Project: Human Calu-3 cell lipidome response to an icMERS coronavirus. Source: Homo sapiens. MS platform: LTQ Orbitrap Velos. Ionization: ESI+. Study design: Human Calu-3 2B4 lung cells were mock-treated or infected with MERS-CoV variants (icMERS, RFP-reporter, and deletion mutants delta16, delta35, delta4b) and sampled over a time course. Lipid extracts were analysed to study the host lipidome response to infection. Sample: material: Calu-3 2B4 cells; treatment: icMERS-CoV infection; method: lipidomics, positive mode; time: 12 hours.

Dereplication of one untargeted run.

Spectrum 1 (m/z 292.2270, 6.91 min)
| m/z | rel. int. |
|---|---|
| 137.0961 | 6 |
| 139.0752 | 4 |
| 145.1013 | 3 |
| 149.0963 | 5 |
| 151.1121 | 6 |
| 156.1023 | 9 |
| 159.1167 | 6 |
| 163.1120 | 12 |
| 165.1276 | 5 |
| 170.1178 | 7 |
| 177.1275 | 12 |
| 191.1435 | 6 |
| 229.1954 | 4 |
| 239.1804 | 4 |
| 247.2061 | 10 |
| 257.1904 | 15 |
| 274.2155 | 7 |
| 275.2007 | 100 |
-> The ion is C18H30NO2+.
Peak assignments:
275.2007 C18H27O2+
257.1904 C18H25O+
247.2061 C17H27O+
191.1435 C13H19O+
177.1275 C12H17O+
170.1178 C9H16NO2+
165.1276 C11H17O+
163.1120 C11H15O+
159.1167 C12H15+
156.1023 C8H14NO2+
151.1121 C10H15O+
149.0963 C10H13O+
137.0961 C9H13O+

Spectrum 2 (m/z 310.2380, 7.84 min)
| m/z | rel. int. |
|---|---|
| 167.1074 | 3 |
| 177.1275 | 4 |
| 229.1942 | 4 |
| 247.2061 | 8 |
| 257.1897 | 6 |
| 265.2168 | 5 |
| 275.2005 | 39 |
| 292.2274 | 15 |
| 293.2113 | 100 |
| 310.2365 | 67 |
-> The ion is C18H32NO3+.
Peak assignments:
310.2365 C18H32NO3+ (precursor)
293.2113 C18H29O3+
292.2274 C18H30NO2+
275.2005 C18H27O2+
265.2168 C17H29O2+
257.1897 C18H25O+
247.2061 C17H27O+

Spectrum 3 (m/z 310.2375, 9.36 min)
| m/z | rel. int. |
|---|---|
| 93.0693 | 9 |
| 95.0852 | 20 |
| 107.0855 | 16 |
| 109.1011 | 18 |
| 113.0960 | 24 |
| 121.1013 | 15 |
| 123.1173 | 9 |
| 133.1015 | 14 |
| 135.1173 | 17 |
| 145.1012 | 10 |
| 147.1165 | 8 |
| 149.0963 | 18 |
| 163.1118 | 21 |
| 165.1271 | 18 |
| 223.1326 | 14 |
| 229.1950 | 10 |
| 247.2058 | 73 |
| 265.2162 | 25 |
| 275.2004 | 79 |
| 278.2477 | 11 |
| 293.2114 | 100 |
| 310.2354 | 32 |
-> The ion is C18H32NO3+.
Peak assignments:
310.2354 C18H32NO3+ (precursor)
293.2114 C18H29O3+
275.2004 C18H27O2+
265.2162 C17H29O2+
247.2058 C17H27O+
229.1950 C17H25+
223.1326 C13H19O3+
165.1271 C11H17O+
163.1118 C11H15O+
149.0963 C10H13O+
147.1165 C11H15+
145.1012 C11H13+
135.1173 C10H15+
133.1015 C10H13+
123.1173 C9H15+
121.1013 C9H13+
113.0960 C7H13O+
109.1011 C8H13+
107.0855 C8H11+
95.0852 C7H11+
93.0693 C7H9+

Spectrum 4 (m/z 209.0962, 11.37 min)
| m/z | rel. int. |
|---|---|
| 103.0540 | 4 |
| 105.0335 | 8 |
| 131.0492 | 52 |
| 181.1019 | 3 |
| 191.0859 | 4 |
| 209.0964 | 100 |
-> C15H13O+; most likely C15H12O as [M+H]+. No structure assigned.
Candidates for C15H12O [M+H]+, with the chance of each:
Chalcone, O=C(C=Cc1ccccc1)c1ccccc1 (0.09)
3,3-diphenylprop-1-en-1-one, O=C=CC(c1ccccc1)c1ccccc1 (0.08)
not listed (0.83)
Peak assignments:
209.0964 C15H13O+ (precursor)
191.0859 C15H11+
181.1019 C14H13+
131.0492 C9H7O+
105.0335 C7H5O+
103.0540 C8H7+

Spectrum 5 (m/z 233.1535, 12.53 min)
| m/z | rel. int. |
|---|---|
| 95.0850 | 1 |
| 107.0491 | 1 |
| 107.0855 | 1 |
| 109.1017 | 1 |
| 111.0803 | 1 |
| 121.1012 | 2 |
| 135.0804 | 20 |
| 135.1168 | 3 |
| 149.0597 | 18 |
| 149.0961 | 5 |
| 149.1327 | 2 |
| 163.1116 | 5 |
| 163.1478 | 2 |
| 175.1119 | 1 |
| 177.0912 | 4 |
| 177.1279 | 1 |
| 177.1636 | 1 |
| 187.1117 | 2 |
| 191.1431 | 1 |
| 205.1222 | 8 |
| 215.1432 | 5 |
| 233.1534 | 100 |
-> The ion is C15H21O2+.
Peak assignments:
233.1534 C15H21O2+ (precursor)
215.1432 C15H19O+
205.1222 C13H17O2+
187.1117 C13H15O+
177.1636 C13H21+
177.1279 C12H17O+
177.0912 C11H13O2+
175.1119 C12H15O+
163.1478 C12H19+
163.1116 C11H15O+
149.1327 C11H17+
149.0961 C10H13O+
149.0597 C9H9O2+
135.1168 C10H15+
135.0804 C9H11O+
121.1012 C9H13+
111.0803 C7H11O+
109.1017 C8H13+
107.0855 C8H11+
95.0850 C7H11+

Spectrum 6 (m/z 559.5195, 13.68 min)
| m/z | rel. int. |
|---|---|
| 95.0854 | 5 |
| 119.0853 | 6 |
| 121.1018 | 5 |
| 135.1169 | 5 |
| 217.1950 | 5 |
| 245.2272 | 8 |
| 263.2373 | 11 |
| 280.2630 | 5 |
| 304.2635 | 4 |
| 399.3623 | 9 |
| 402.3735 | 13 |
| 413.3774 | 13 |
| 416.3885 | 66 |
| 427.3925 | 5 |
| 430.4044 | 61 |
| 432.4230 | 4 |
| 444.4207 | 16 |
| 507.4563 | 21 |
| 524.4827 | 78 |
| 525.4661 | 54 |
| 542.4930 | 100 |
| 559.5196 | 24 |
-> Ion formula probably C36H67N2O2+.
Peak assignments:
559.5196 C36H67N2O2+ (precursor)
542.4930 C36H64NO2+
524.4827 C36H62NO+
444.4207 C30H54NO+
430.4044 C29H52NO+
427.3925 C30H51O+
416.3885 C28H50NO+
413.3774 C29H49O+
402.3735 C27H48NO+
399.3623 C28H47O+
304.2635 C20H34NO+
280.2630 C18H34NO+
263.2373 C18H31O+
245.2272 C18H29+
217.1950 C16H25+
135.1169 C10H15+
121.1018 C9H13+
119.0853 C9H11+
95.0854 C7H11+

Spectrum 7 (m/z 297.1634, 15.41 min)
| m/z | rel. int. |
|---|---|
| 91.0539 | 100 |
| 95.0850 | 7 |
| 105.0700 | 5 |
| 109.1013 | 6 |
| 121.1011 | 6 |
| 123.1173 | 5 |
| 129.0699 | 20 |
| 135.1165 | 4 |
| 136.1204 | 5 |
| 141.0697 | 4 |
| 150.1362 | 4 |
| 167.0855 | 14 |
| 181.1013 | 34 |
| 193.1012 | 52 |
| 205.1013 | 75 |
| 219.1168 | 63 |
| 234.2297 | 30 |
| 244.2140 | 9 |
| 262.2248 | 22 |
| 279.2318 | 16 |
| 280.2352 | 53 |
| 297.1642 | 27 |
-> The ion is C23H21+.
Peak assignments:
297.1642 C23H21+ (precursor)
219.1168 C17H15+
205.1013 C16H13+
193.1012 C15H13+
181.1013 C14H13+
167.0855 C13H11+
141.0697 C11H9+
129.0699 C10H9+
121.1011 C9H13+
109.1013 C8H13+
105.0700 C8H9+
95.0850 C7H11+
91.0539 C7H7+

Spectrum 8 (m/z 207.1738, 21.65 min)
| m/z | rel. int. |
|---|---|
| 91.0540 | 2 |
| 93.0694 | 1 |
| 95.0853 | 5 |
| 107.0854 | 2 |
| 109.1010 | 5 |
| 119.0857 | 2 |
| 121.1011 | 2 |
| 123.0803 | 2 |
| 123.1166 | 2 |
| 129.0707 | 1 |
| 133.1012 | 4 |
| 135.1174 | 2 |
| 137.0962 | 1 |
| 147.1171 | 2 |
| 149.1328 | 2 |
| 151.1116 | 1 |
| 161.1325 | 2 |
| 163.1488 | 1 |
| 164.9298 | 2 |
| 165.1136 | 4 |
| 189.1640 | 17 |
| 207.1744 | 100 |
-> C14H23O+; most likely C14H22O as [M+H]+. No structure assigned.
Peak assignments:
207.1744 C14H23O+ (precursor)
189.1640 C14H21+
163.1488 C12H19+
161.1325 C12H17+
151.1116 C10H15O+
149.1328 C11H17+
147.1171 C11H15+
137.0962 C9H13O+
135.1174 C10H15+
133.1012 C10H13+
123.1166 C9H15+
123.0803 C8H11O+
121.1011 C9H13+
119.0857 C9H11+
109.1010 C8H13+
107.0854 C8H11+
95.0853 C7H11+
93.0694 C7H9+
91.0540 C7H7+

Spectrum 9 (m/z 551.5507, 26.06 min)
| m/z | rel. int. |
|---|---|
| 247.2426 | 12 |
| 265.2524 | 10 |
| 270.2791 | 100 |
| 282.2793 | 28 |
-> The ion is C35H71N2O2+.
Peak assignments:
282.2793 C18H36NO+
270.2791 C17H36NO+
265.2524 C18H33O+
247.2426 C18H31+

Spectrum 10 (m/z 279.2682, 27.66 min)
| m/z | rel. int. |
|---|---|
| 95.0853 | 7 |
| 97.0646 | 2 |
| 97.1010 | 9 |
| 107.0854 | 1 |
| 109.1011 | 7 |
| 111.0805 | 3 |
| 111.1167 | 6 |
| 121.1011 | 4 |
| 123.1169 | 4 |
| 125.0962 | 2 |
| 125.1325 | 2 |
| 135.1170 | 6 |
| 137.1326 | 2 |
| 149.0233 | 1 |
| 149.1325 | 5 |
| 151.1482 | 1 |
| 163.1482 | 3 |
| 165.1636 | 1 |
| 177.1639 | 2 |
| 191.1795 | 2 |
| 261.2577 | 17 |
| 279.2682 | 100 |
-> The ion is C19H35O+. Likely class: Fatty Acyls.
Peak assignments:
279.2682 C19H35O+ (precursor)
261.2577 C19H33+
191.1795 C14H23+
177.1639 C13H21+
165.1636 C12H21+
163.1482 C12H19+
151.1482 C11H19+
149.1325 C11H17+
137.1326 C10H17+
135.1170 C10H15+
125.1325 C9H17+
125.0962 C8H13O+
123.1169 C9H15+
121.1011 C9H13+
111.1167 C8H15+
111.0805 C7H11O+
109.1011 C8H13+
107.0854 C8H11+
97.1010 C7H13+
97.0646 C6H9O+
95.0853 C7H11+

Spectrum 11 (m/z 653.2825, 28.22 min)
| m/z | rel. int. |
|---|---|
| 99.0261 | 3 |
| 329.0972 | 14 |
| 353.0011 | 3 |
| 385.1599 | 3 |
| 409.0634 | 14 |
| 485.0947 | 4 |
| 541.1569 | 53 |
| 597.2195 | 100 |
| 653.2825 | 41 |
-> Best formula C36H39F3N2O6 as [M+H]+; not identified further.
Peak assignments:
653.2825 C36H40F3N2O6+ (precursor)
597.2195 C32H32F3N2O6+
541.1569 C28H24F3N2O6+

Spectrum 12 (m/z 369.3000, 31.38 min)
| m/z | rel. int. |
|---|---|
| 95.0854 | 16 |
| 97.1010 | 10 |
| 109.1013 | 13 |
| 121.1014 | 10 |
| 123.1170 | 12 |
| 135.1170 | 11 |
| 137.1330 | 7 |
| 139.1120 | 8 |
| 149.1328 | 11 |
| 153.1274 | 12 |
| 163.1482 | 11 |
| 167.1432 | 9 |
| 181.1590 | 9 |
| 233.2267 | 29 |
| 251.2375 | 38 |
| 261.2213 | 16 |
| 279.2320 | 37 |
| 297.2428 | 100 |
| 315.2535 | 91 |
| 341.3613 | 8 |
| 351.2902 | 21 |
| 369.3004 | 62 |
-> The ion is C22H41O4+.
Candidates, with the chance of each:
1,6-dioxacyclotetracosane-7,24-dione, O=C1CCCCCCCCCCCCCCCCC(=O)OCCCCO1 as [M+H]+ (0.25)
O=C(O)CCCCCCCCCCCCCCCCC(=O)OCCCCO as [M+H-H2O]+ (in silico) (0.04)
not listed (0.71)
Peak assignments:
369.3004 C22H41O4+ (precursor)
351.2902 C22H39O3+
315.2535 C18H35O4+
297.2428 C18H33O3+
279.2320 C18H31O2+
251.2375 C17H31O+
233.2267 C17H29+
181.1590 C12H21O+
167.1432 C11H19O+
163.1482 C12H19+
153.1274 C10H17O+
149.1328 C11H17+
139.1120 C9H15O+
137.1330 C10H17+
135.1170 C10H15+
123.1170 C9H15+
121.1014 C9H13+
109.1013 C8H13+
97.1010 C7H13+
95.0854 C7H11+

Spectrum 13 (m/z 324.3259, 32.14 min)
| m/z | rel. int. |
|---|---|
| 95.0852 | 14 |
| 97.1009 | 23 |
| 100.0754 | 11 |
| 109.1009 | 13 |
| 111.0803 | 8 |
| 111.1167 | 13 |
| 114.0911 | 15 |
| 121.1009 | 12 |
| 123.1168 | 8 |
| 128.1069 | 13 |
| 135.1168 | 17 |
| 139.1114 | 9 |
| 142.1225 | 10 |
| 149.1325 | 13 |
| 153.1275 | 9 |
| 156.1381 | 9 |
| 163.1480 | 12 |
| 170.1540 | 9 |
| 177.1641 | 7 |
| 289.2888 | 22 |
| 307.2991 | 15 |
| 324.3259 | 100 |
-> The ion is C21H42NO+. Likely class: Fatty Acyls.
Peak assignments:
324.3259 C21H42NO+ (precursor)
307.2991 C21H39O+
289.2888 C21H37+
177.1641 C13H21+
170.1540 C10H20NO+
163.1480 C12H19+
156.1381 C9H18NO+
153.1275 C10H17O+
149.1325 C11H17+
142.1225 C8H16NO+
139.1114 C9H15O+
135.1168 C10H15+
128.1069 C7H14NO+
123.1168 C9H15+
121.1009 C9H13+
114.0911 C6H12NO+
111.1167 C8H15+
111.0803 C7H11O+
109.1009 C8H13+
100.0754 C5H10NO+
97.1009 C7H13+
95.0852 C7H11+

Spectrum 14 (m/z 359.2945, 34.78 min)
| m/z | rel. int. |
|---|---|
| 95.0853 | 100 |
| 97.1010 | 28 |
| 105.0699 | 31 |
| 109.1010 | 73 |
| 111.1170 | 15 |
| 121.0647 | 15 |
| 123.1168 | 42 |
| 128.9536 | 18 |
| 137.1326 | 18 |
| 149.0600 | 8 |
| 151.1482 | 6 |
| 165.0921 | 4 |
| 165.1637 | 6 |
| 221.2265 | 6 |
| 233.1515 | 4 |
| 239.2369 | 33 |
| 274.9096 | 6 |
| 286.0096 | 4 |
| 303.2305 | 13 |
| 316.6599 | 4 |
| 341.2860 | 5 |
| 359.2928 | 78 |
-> The ion is C24H39O2+.
Peak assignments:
359.2928 C24H39O2+ (precursor)
239.2369 C16H31O+
221.2265 C16H29+
165.1637 C12H21+
151.1482 C11H19+
149.0600 C9H9O2+
137.1326 C10H17+
123.1168 C9H15+
121.0647 C8H9O+
111.1170 C8H15+
109.1010 C8H13+
105.0699 C8H9+
97.1010 C7H13+
95.0853 C7H11+

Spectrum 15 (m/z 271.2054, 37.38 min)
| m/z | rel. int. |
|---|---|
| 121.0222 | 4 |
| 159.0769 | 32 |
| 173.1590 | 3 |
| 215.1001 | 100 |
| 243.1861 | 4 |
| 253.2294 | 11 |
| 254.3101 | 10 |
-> Unassigned.

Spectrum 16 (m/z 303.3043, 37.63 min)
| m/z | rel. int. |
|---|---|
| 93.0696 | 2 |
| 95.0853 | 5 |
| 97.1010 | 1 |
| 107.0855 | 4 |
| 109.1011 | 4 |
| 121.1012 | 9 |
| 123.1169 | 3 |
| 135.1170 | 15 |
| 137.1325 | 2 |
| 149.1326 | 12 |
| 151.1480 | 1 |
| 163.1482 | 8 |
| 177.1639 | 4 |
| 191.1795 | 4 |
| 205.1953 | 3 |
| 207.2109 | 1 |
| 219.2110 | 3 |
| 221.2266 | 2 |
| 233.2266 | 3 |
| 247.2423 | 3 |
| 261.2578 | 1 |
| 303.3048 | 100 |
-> The ion is C22H39+.
Peak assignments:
303.3048 C22H39+ (precursor)
261.2578 C19H33+
247.2423 C18H31+
233.2266 C17H29+
221.2266 C16H29+
219.2110 C16H27+
207.2109 C15H27+
205.1953 C15H25+
191.1795 C14H23+
177.1639 C13H21+
163.1482 C12H19+
151.1480 C11H19+
149.1326 C11H17+
137.1325 C10H17+
135.1170 C10H15+
123.1169 C9H15+
121.1012 C9H13+
109.1011 C8H13+
107.0855 C8H11+
97.1010 C7H13+
95.0853 C7H11+
93.0696 C7H9+

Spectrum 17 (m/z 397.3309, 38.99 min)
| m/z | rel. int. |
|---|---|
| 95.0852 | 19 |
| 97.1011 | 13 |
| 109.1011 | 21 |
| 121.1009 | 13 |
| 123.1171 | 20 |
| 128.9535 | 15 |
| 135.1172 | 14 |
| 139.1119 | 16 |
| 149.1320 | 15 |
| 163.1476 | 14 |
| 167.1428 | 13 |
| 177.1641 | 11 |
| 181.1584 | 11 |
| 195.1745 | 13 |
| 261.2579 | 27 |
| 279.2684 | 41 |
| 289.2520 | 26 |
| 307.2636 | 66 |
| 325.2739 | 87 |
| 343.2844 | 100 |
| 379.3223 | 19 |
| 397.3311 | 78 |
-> The ion is C24H45O4+.
Candidates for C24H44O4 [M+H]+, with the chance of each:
1,6-dioxacyclohexacosane-7,26-dione, O=C1CCCCCCCCCCCCCCCCCCC(=O)OCCCCO1 (0.11)
not listed (0.89)
Peak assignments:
397.3311 C24H45O4+ (precursor)
379.3223 C24H43O3+
343.2844 C20H39O4+
325.2739 C20H37O3+
307.2636 C20H35O2+
279.2684 C19H35O+
261.2579 C19H33+
195.1745 C13H23O+
181.1584 C12H21O+
177.1641 C13H21+
167.1428 C11H19O+
163.1476 C12H19+
149.1320 C11H17+
139.1119 C9H15O+
135.1172 C10H15+
123.1171 C9H15+
121.1009 C9H13+
109.1011 C8H13+
97.1011 C7H13+
95.0852 C7H11+

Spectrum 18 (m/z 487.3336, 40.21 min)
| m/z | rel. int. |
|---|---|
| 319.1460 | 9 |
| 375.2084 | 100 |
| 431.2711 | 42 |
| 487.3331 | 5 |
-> C30H48O3P+; most likely C30H47O3P as [M+H]+. No structure assigned. Likely class: Benzene and substituted derivatives.
Candidates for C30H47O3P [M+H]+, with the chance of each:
CCP(=O)(Oc1ccc(C(C)(C)C)cc1C(C)(C)C)Oc1ccc(C(C)(C)C)cc1C(C)(C)C (in silico) (0.08)
bis(2,4-ditert-butyl-6-methylphenyl) hydrogen phosphite, Cc1cc(C(C)(C)C)cc(C(C)(C)C)c1OP(O)Oc1c(C)cc(C(C)(C)C)cc1C(C)(C)C (0.06)
bis(2,4-ditert-butylphenyl) ethyl phosphite, CCOP(Oc1ccc(C(C)(C)C)cc1C(C)(C)C)Oc1ccc(C(C)(C)C)cc1C(C)(C)C (0.04)
bis(2,6-ditert-butyl-4-methylphenyl) hydrogen phosphite, Cc1cc(C(C)(C)C)c(OP(O)Oc2c(C(C)(C)C)cc(C)cc2C(C)(C)C)c(C(C)(C)C)c1 (0.04)
not listed (0.78)
Peak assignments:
487.3331 C30H48O3P+ (precursor)
431.2711 C26H40O3P+
375.2084 C22H32O3P+
319.1460 C18H24O3P+

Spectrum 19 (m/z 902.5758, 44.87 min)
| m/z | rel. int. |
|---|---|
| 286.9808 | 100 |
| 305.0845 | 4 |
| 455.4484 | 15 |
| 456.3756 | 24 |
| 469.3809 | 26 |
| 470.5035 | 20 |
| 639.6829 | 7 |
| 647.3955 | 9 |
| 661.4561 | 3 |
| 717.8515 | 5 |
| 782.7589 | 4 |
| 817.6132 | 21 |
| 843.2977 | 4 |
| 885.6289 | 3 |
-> The ion is C47H85NO13P+. Likely class: Glycerophospholipids. Another ion of the same compound would help confirm this.
Peak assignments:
469.3809 C28H54O3P+
455.4484 C32H57N+•
286.9808 C6H8O11P+

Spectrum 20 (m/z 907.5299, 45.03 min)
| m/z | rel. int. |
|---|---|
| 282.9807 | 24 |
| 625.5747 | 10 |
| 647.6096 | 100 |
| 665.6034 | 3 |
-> Lipid PI 38:5 (C47H81O13P, [M+Na]+); chains and positions are not fixed. Another ion of the same compound would help confirm this.
Peak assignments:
625.5747 C39H77O5+
